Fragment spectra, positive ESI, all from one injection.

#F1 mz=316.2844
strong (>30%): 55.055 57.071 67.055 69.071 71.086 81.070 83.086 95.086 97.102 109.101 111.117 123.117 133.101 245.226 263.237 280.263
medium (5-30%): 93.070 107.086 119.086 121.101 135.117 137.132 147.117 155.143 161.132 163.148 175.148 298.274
Composition C18H38NO3+; not identified further. Confidence 1.00. Eluted at 274 s.
Assigned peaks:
  m/z 55.055 C4H7+
  m/z 57.071 C4H9+
  m/z 67.055 C5H7+
  m/z 69.071 C5H9+
  m/z 71.086 C5H11+
  m/z 81.070 C6H9+
  m/z 83.086 C6H11+
  m/z 93.070 C7H9+
  m/z 95.086 C7H11+
  m/z 97.102 C7H13+
  m/z 107.086 C8H11+
  m/z 109.101 C8H13+
  m/z 111.117 C8H15+
  m/z 119.086 C9H11+
  m/z 121.101 C9H13+
  m/z 123.117 C9H15+
  m/z 133.101 C10H13+
  m/z 135.117 C10H15+
  m/z 137.132 C10H17+
  m/z 147.117 C11H15+
  m/z 155.143 C10H19O+
  m/z 161.132 C12H17+
  m/z 163.148 C12H19+
  m/z 245.226 C18H29+ (loss of H9NO3)
  m/z 263.237 C18H31O+ (loss of 2 H2O + NH3)
  m/z 280.263 C18H34NO+ (loss of 2 H2O)
  m/z 298.274 C18H36NO2+ (loss of H2O)

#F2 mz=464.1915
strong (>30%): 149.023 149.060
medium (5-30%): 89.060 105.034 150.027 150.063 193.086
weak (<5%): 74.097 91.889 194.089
Ion C23H30NO9+, likely [M+NH4]+ of C23H26O9; structure open. Class: Benzene and substituted derivatives. Confidence 0.99. Eluted at 257 s.
Assigned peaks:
  m/z 89.060 C4H9O2+
  m/z 105.034 C7H5O+
  m/z 149.023 C8H5O3+
  m/z 149.060 C9H9O2+
  m/z 193.086 C11H13O3+
Ranked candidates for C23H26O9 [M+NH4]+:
  O=C(OCCOCCOC(=O)c1ccccc1C(=O)OCCOCCO)c1ccccc1 (in silico) (23%)
  other (77%)

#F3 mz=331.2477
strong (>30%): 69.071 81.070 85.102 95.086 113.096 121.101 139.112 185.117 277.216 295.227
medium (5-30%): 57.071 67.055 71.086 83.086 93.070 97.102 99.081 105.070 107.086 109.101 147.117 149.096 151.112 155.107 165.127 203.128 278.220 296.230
Ion C18H35O5+, likely [M+H]+ of C18H34O5; structure open. Confidence 0.97. Eluted at 266 s.
Assigned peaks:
  m/z 57.071 C4H9+
  m/z 67.055 C5H7+
  m/z 69.071 C5H9+
  m/z 71.086 C5H11+
  m/z 81.070 C6H9+
  m/z 83.086 C6H11+
  m/z 85.102 C6H13+
  m/z 93.070 C7H9+
  m/z 95.086 C7H11+
  m/z 97.102 C7H13+
  m/z 99.081 C6H11O+
  m/z 105.070 C8H9+
  m/z 107.086 C8H11+
  m/z 109.101 C8H13+
  m/z 113.096 C7H13O+
  m/z 121.101 C9H13+
  m/z 139.112 C9H15O+
  m/z 147.117 C11H15+
  m/z 149.096 C10H13O+
  m/z 151.112 C10H15O+
  m/z 155.107 C9H15O2+
  m/z 165.127 C11H17O+
  m/z 185.117 C10H17O3+
  m/z 203.128 C10H19O4+
  m/z 277.216 C18H29O2+ (loss of 3 H2O)
  m/z 295.227 C18H31O3+ (loss of 2 H2O)

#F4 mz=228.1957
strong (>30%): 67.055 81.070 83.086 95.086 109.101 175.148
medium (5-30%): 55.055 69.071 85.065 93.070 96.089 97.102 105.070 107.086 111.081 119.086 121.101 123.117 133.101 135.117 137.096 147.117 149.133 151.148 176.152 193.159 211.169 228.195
Composition C13H26NO2+; not identified further. Class: Fatty Acyls. Confidence 1.00. Eluted at 242 s.
Assigned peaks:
  m/z 55.055 C4H7+
  m/z 67.055 C5H7+
  m/z 69.071 C5H9+
  m/z 81.070 C6H9+
  m/z 83.086 C6H11+
  m/z 85.065 C5H9O+
  m/z 93.070 C7H9+
  m/z 95.086 C7H11+
  m/z 97.102 C7H13+
  m/z 105.070 C8H9+
  m/z 107.086 C8H11+
  m/z 109.101 C8H13+
  m/z 111.081 C7H11O+
  m/z 119.086 C9H11+
  m/z 121.101 C9H13+
  m/z 123.117 C9H15+
  m/z 133.101 C10H13+ (loss of C3H13NO2)
  m/z 135.117 C10H15+ (loss of C3H11NO2)
  m/z 147.117 C11H15+ (loss of C2H11NO2)
  m/z 149.133 C11H17+ (loss of C2H9NO2)
  m/z 151.148 C11H19+ (loss of C2H7NO2)
  m/z 175.148 C13H19+ (loss of 2 H2O + NH3)
  m/z 193.159 C13H21O+ (loss of H2O + NH3)
  m/z 211.169 C13H23O2+ (loss of NH3)
  m/z 228.195 precursor

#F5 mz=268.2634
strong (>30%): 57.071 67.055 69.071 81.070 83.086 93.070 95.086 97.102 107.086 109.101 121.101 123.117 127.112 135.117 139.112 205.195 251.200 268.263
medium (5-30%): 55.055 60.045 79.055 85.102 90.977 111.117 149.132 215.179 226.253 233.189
Composition C17H34NO+; not identified further. Confidence 0.98. Eluted at 289 s.
Assigned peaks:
  m/z 55.055 C4H7+
  m/z 57.071 C4H9+
  m/z 60.045 C2H6NO+
  m/z 67.055 C5H7+
  m/z 69.071 C5H9+
  m/z 79.055 C6H7+
  m/z 81.070 C6H9+
  m/z 83.086 C6H11+
  m/z 85.102 C6H13+
  m/z 93.070 C7H9+
  m/z 95.086 C7H11+
  m/z 97.102 C7H13+
  m/z 107.086 C8H11+
  m/z 109.101 C8H13+
  m/z 111.117 C8H15+
  m/z 121.101 C9H13+
  m/z 123.117 C9H15+
  m/z 127.112 C8H15O+
  m/z 135.117 C10H15+
  m/z 139.112 C9H15O+
  m/z 205.195 C15H25+ (loss of C2H9NO)
  m/z 226.253 C15H32N+ (loss of C2H2O)
  m/z 268.263 precursor

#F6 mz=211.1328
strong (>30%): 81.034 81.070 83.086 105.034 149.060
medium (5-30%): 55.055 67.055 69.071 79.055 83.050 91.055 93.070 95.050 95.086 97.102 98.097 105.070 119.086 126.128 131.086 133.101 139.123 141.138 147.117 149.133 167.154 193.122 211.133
Composition C12H19O3+; not identified further. Confidence 1.00. Eluted at 247 s.
Assigned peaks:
  m/z 55.055 C4H7+
  m/z 67.055 C5H7+
  m/z 69.071 C5H9+
  m/z 79.055 C6H7+
  m/z 81.034 C5H5O+
  m/z 81.070 C6H9+
  m/z 83.050 C5H7O+
  m/z 83.086 C6H11+
  m/z 91.055 C7H7+
  m/z 93.070 C7H9+
  m/z 95.050 C6H7O+
  m/z 95.086 C7H11+
  m/z 97.102 C7H13+
  m/z 105.034 C7H5O+
  m/z 105.070 C8H9+
  m/z 119.086 C9H11+ (loss of C3H8O3)
  m/z 131.086 C10H11+ (loss of C2H8O3)
  m/z 133.101 C10H13+ (loss of C2H6O3)
  m/z 147.117 C11H15+ (loss of CH2O2 + H2O)
  m/z 149.060 C9H9O2+ (loss of C3H10O)
  m/z 149.133 C11H17+ (loss of CH2O3)
  m/z 193.122 C12H17O2+ (loss of H2O)
  m/z 211.133 precursor

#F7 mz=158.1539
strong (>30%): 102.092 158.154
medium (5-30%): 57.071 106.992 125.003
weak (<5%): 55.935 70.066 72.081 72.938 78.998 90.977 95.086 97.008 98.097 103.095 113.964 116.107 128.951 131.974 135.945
Composition C9H20NO+; not identified further. Confidence 1.00. Eluted at 246 s.
Assigned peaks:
  m/z 57.071 C4H9+
  m/z 72.081 C4H10N+ (loss of C5H10O)
  m/z 95.086 C7H11+ (loss of C2H9NO)
  m/z 98.097 C6H12N+ (loss of C3H8O)
  m/z 102.092 C5H12NO+ (loss of C4H8)
  m/z 158.154 precursor

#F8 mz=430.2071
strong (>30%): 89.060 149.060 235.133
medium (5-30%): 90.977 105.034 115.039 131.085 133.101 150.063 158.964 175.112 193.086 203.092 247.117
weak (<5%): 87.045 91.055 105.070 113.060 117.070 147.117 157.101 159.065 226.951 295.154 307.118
Ion C20H32NO9+, likely [M+NH4]+ of C20H28O9; structure open. Confidence 0.98. Eluted at 239 s.
Assigned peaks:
  m/z 89.060 C4H9O2+
  m/z 105.034 C7H5O+
  m/z 113.060 C6H9O2+
  m/z 115.039 C5H7O3+
  m/z 131.085 C10H11+
  m/z 133.101 C10H13+
  m/z 149.060 C9H9O2+
  m/z 175.112 C12H15O+
  m/z 193.086 C11H13O3+
  m/z 203.092 C9H15O5+
  m/z 235.133 C14H19O3+
  m/z 247.117 C11H19O6+
  m/z 295.154 C16H23O5+
Ranked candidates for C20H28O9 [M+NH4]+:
  O=C(CCCC(=O)OCCOCCOC(=O)c1ccccc1)OCCOCCO (in silico) (12%)
  other (88%)

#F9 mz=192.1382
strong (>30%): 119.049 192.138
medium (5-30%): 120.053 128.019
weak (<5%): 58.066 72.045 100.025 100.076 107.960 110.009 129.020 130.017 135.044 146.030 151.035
Composition C12H18NO+; not identified further. Class: Benzene and substituted derivatives. Confidence 1.00. Eluted at 240 s.
Assigned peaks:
  m/z 100.076 C5H10NO+ (loss of C7H8)
  m/z 119.049 C8H7O+ (loss of C4H11N)
  m/z 192.138 precursor

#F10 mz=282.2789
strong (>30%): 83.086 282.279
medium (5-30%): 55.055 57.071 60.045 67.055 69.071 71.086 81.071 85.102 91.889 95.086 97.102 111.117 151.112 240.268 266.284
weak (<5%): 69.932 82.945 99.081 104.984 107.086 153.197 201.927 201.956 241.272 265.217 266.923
Composition C18H36NO+; not identified further. Confidence 1.00. Eluted at 293 s.
Assigned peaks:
  m/z 55.055 C4H7+
  m/z 57.071 C4H9+
  m/z 60.045 C2H6NO+
  m/z 67.055 C5H7+
  m/z 69.071 C5H9+
  m/z 71.086 C5H11+
  m/z 81.071 C6H9+
  m/z 83.086 C6H11+
  m/z 85.102 C6H13+
  m/z 95.086 C7H11+
  m/z 97.102 C7H13+
  m/z 99.081 C6H11O+
  m/z 107.086 C8H11+
  m/z 111.117 C8H15+
  m/z 151.112 C10H15O+
  m/z 240.268 C16H34N+ (loss of C2H2O)
  m/z 282.279 precursor
Ranked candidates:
  N-[(E)-hexadec-2-enyl]acetamide, CCCCCCCCCCCCCC=CCNC(C)=O as [M+H]+ (25%)
  N-[(2S,3R)-3-hydroxyhexadecan-2-yl]acetamide, CCCCCCCCCCCCCC(O)C(C)NC(C)=O as [M+H-H2O]+ (8%)
  other (67%)

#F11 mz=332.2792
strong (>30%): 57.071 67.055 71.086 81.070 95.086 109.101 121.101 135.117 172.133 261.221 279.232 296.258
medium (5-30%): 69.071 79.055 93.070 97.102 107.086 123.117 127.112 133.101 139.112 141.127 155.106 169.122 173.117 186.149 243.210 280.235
Composition C18H38NO4+; not identified further. Confidence 1.00. Eluted at 243 s.
Assigned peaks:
  m/z 57.071 C4H9+
  m/z 67.055 C5H7+
  m/z 69.071 C5H9+
  m/z 71.086 C5H11+
  m/z 79.055 C6H7+
  m/z 81.070 C6H9+
  m/z 93.070 C7H9+
  m/z 95.086 C7H11+
  m/z 97.102 C7H13+
  m/z 107.086 C8H11+
  m/z 109.101 C8H13+
  m/z 121.101 C9H13+
  m/z 123.117 C9H15+
  m/z 127.112 C8H15O+
  m/z 133.101 C10H13+
  m/z 135.117 C10H15+
  m/z 139.112 C9H15O+
  m/z 141.127 C9H17O+
  m/z 155.106 C9H15O2+
  m/z 169.122 C10H17O2+
  m/z 172.133 C9H18NO2+
  m/z 173.117 C9H17O3+
  m/z 186.149 C10H20NO2+
  m/z 243.210 C18H27+ (loss of H11NO4)
  m/z 279.232 C18H31O2+ (loss of 2 H2O + NH3)

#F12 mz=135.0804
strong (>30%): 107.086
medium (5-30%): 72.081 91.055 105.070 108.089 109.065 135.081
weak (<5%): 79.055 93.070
Composition C9H11O+; not identified further. Confidence 1.00. Eluted at 251 s.
Assigned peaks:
  m/z 79.055 C6H7+ (loss of C3H4O)
  m/z 91.055 C7H7+ (loss of C2H4O)
  m/z 105.070 C8H9+ (loss of CH2O)
  m/z 107.086 C8H11+ (loss of CO)
  m/z 109.065 C7H9O+ (loss of C2H2)
  m/z 135.081 precursor

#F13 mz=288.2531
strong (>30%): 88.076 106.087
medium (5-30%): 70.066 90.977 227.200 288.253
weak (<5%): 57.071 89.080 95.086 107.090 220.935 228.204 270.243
Level 2: Lauryl diethanolamide | C16H33NO3 | [M+H]+ | CCCCCCCCCCCC(=O)N(CCO)CCO Branching and double-bond position are not determined by this spectrum. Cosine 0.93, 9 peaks. Eluted at 287 s.
Assigned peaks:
  m/z 57.071 C4H9+
  m/z 70.066 C4H8N+
  m/z 88.076 C4H10NO+
  m/z 95.086 C7H11+
  m/z 106.087 C4H12NO2+
  m/z 227.200 C14H27O2+ (loss of C2H7NO)
  m/z 270.243 C16H32NO2+ (loss of H2O)
  m/z 288.253 precursor

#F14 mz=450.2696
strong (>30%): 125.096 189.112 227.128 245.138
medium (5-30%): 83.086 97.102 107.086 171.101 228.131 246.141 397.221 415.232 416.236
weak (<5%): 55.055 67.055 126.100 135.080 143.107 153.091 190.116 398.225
Ion formula probably C21H40NO9+. Eluted at 240 s.
Assigned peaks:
  m/z 83.086 C6H11+
  m/z 97.102 C7H13+
  m/z 107.086 C8H11+
  m/z 125.096 C8H13O+
  m/z 171.101 C9H15O3+
  m/z 189.112 C9H17O4+
  m/z 227.128 C12H19O4+
  m/z 245.138 C12H21O5+

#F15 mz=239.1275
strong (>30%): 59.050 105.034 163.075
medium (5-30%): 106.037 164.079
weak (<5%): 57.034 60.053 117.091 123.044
Ion C13H19O4+, likely [M+H]+ of C13H18O4; structure open. Class: Benzene and substituted derivatives. Confidence 0.99. Eluted at 234 s.
Assigned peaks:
  m/z 57.034 C3H5O+
  m/z 59.050 C3H7O+
  m/z 105.034 C7H5O+
  m/z 163.075 C10H11O2+ (loss of C3H8O2)
Ranked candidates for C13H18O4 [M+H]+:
  1-(1-hydroxypropan-2-yloxy)propan-2-yl benzoate, CC(CO)OCC(C)OC(=O)c1ccccc1 (5%)
  3-(3-hydroxypropoxy)propyl benzoate, O=C(OCCCOCCCO)c1ccccc1 (4%)
  1-(2-hydroxypropoxy)propan-2-yl benzoate, CC(O)COCC(C)OC(=O)c1ccccc1 (3%)
  other (88%)

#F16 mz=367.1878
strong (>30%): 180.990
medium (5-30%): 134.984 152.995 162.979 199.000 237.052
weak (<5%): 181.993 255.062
Ion C16H32O7P+, likely [M+H]+ of C16H31O7P; structure open. Confidence 0.94. Eluted at 285 s.
Assigned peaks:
  m/z 134.984 C3H4O4P+
  m/z 152.995 C3H6O5P+
  m/z 162.979 C4H4O5P+
  m/z 180.990 C4H6O6P+
  m/z 199.000 C4H8O7P+
  m/z 237.052 C8H14O6P+
Ranked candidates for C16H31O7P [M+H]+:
  CCCCOC(=O)CC(C(=O)O)P(=O)(OCCCC)OCCCC (in silico) (7%)
  CCCCOC(=O)CC(C(=O)OCCCC)P(=O)(OCC)OCC (in silico) (5%)
  other (88%)

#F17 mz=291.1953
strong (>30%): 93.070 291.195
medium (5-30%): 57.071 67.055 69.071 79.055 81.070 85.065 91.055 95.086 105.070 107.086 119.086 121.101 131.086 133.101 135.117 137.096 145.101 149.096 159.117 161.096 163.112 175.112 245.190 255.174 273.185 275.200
Composition C18H27O3+; not identified further. Confidence 1.00. Eluted at 265 s.
Assigned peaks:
  m/z 57.071 C4H9+
  m/z 67.055 C5H7+
  m/z 69.071 C5H9+
  m/z 79.055 C6H7+
  m/z 81.070 C6H9+
  m/z 85.065 C5H9O+
  m/z 91.055 C7H7+
  m/z 93.070 C7H9+
  m/z 95.086 C7H11+
  m/z 105.070 C8H9+
  m/z 107.086 C8H11+
  m/z 119.086 C9H11+
  m/z 121.101 C9H13+
  m/z 131.086 C10H11+
  m/z 133.101 C10H13+
  m/z 135.117 C10H15+
  m/z 137.096 C9H13O+
  m/z 145.101 C11H13+
  m/z 149.096 C10H13O+
  m/z 159.117 C12H15+
  m/z 161.096 C11H13O+
  m/z 163.112 C11H15O+
  m/z 175.112 C12H15O+
  m/z 245.190 C17H25O+ (loss of CH2O2)
  m/z 255.174 C18H23O+ (loss of 2 H2O)
  m/z 273.185 C18H25O2+ (loss of H2O)
  m/z 291.195 precursor

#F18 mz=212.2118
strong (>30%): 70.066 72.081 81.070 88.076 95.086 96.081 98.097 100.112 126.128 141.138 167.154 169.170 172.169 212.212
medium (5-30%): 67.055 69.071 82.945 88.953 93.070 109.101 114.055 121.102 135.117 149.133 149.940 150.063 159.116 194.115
Composition C12H26N3+; not identified further. Another ion of the same compound would help confirm this. Confidence 0.93. Eluted at 269 s.
Assigned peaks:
  m/z 67.055 C5H7+
  m/z 69.071 C5H9+
  m/z 70.066 C4H8N+
  m/z 72.081 C4H10N+
  m/z 81.070 C6H9+
  m/z 93.070 C7H9+
  m/z 95.086 C7H11+
  m/z 96.081 C6H10N+
  m/z 98.097 C6H12N+
  m/z 100.112 C6H14N+
  m/z 109.101 C8H13+
  m/z 126.128 C8H16N+ (loss of C4H10N2)
  m/z 141.138 C8H17N2+ (loss of C4H9N)
  m/z 167.154 C10H19N2+ (loss of C2H7N)
  m/z 169.170 C10H21N2+ (loss of C2H5N)
  m/z 212.212 precursor

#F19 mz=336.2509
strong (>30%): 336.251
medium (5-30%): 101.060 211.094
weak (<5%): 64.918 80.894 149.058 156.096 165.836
Composition C18H35NNaO3+; not identified further. Another ion of the same compound would help confirm this. Confidence 0.98. Eluted at 244 s.
Assigned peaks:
  m/z 101.060 C5H9O2+
  m/z 149.058 C7H10NaO2+
  m/z 336.251 precursor

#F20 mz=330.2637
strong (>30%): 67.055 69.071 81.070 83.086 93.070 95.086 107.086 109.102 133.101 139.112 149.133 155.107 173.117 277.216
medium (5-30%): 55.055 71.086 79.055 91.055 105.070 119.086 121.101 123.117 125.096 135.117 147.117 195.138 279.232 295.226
Ion C18H36NO4+, likely [M+NH4]+ of C18H32O4; structure open. Confidence 0.99. Eluted at 290 s.
Assigned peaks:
  m/z 55.055 C4H7+
  m/z 67.055 C5H7+
  m/z 69.071 C5H9+
  m/z 71.086 C5H11+
  m/z 79.055 C6H7+
  m/z 81.070 C6H9+
  m/z 83.086 C6H11+
  m/z 91.055 C7H7+
  m/z 93.070 C7H9+
  m/z 95.086 C7H11+
  m/z 105.070 C8H9+
  m/z 107.086 C8H11+
  m/z 109.102 C8H13+
  m/z 119.086 C9H11+
  m/z 121.101 C9H13+
  m/z 123.117 C9H15+
  m/z 125.096 C8H13O+
  m/z 133.101 C10H13+
  m/z 135.117 C10H15+
  m/z 139.112 C9H15O+
  m/z 147.117 C11H15+
  m/z 149.133 C11H17+
  m/z 155.107 C9H15O2+
  m/z 173.117 C9H17O3+
  m/z 277.216 C18H29O2+ (loss of 2 H2O + NH3)

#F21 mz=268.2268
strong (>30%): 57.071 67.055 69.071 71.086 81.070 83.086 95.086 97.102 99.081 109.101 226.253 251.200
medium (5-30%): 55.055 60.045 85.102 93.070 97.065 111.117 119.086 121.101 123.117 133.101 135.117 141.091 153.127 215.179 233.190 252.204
Composition C16H30NO2+; not identified further. Confidence 0.96. Eluted at 281 s.
Assigned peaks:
  m/z 55.055 C4H7+
  m/z 57.071 C4H9+
  m/z 60.045 C2H6NO+
  m/z 67.055 C5H7+
  m/z 69.071 C5H9+
  m/z 71.086 C5H11+
  m/z 81.070 C6H9+
  m/z 83.086 C6H11+
  m/z 85.102 C6H13+
  m/z 93.070 C7H9+
  m/z 95.086 C7H11+
  m/z 97.065 C6H9O+
  m/z 97.102 C7H13+
  m/z 99.081 C6H11O+
  m/z 109.101 C8H13+
  m/z 111.117 C8H15+
  m/z 119.086 C9H11+
  m/z 121.101 C9H13+
  m/z 123.117 C9H15+
  m/z 133.101 C10H13+
  m/z 135.117 C10H15+
  m/z 141.091 C8H13O2+
  m/z 153.127 C10H17O+
  m/z 233.190 C16H25O+ (loss of H2O + NH3)
  m/z 251.200 C16H27O2+ (loss of NH3)

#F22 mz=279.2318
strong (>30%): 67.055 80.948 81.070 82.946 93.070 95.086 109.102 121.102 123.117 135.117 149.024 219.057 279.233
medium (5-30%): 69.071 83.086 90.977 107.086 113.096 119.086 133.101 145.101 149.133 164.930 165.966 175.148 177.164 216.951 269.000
Composition C18H31O2+; not identified further. Confidence 1.00. Eluted at 268 s.
Assigned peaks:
  m/z 67.055 C5H7+
  m/z 69.071 C5H9+
  m/z 81.070 C6H9+
  m/z 83.086 C6H11+
  m/z 93.070 C7H9+
  m/z 95.086 C7H11+
  m/z 107.086 C8H11+
  m/z 109.102 C8H13+
  m/z 113.096 C7H13O+
  m/z 119.086 C9H11+
  m/z 121.102 C9H13+
  m/z 123.117 C9H15+
  m/z 133.101 C10H13+
  m/z 135.117 C10H15+
  m/z 145.101 C11H13+
  m/z 149.133 C11H17+
  m/z 175.148 C13H19+
  m/z 177.164 C13H21+
  m/z 279.233 precursor

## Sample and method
Organism or sample type: Homo sapiens
Acquired on: Q Exactive
Study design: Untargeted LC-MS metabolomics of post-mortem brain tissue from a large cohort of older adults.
Sample: material: brain tissue
Study: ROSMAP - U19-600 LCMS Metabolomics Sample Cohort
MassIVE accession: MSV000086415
